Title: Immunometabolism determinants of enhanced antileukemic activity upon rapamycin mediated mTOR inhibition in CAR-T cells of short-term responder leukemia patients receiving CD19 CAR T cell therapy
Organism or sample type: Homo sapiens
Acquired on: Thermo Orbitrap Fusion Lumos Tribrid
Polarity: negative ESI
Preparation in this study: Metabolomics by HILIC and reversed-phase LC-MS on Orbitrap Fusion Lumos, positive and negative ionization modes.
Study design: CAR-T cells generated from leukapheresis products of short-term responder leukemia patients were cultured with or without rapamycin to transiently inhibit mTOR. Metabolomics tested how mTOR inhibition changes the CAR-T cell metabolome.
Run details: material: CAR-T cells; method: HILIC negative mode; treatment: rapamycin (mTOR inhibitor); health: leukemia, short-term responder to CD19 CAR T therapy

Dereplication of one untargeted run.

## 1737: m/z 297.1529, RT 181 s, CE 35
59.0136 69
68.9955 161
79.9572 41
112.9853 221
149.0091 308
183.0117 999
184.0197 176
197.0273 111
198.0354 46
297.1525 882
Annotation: Ion C16H25O3S-, likely [M-H]- of C16H26O3S; structure open. Likely class: Benzene and substituted derivatives.
Fragment ions: 59.0136 C2H3O2-; 183.0117 C8H7O3S-; 184.0197 C8H8O3S-•; 197.0273 C9H9O3S-; 297.1525 C16H25O3S- precursor

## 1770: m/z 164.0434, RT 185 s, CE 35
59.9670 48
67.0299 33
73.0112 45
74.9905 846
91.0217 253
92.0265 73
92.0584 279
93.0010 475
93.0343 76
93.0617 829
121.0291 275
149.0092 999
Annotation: Not annotated.

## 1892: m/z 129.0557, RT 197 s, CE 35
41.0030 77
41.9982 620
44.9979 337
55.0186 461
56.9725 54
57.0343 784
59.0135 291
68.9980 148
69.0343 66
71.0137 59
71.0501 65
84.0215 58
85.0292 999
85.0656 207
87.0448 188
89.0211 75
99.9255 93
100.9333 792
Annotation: The ion is C6H9O3-. Likely class: Lactones.
Fragment ions: 41.0030 C2HO- loss of C4H8O2; 44.9979 CHO2- loss of C5H8O; 55.0186 C3H3O- loss of C3H6O2; 57.0343 C3H5O- loss of C3H4O2; 59.0135 C2H3O2- loss of C4H6O; 68.9980 C3HO2- loss of C3H8O; 69.0343 C4H5O- loss of C2H4O2; 71.0137 C3H3O2- loss of C3H6O; 71.0501 C4H7O- loss of C2H2O2; 85.0292 C4H5O2- loss of C2H4O; 85.0656 C5H9O- loss of CO2; 87.0448 C4H7O2- loss of C2H2O

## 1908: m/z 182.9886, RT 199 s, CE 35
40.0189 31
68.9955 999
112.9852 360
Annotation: Unassigned.

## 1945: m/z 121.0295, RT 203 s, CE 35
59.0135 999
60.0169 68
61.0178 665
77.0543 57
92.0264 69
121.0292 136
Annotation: Unassigned.
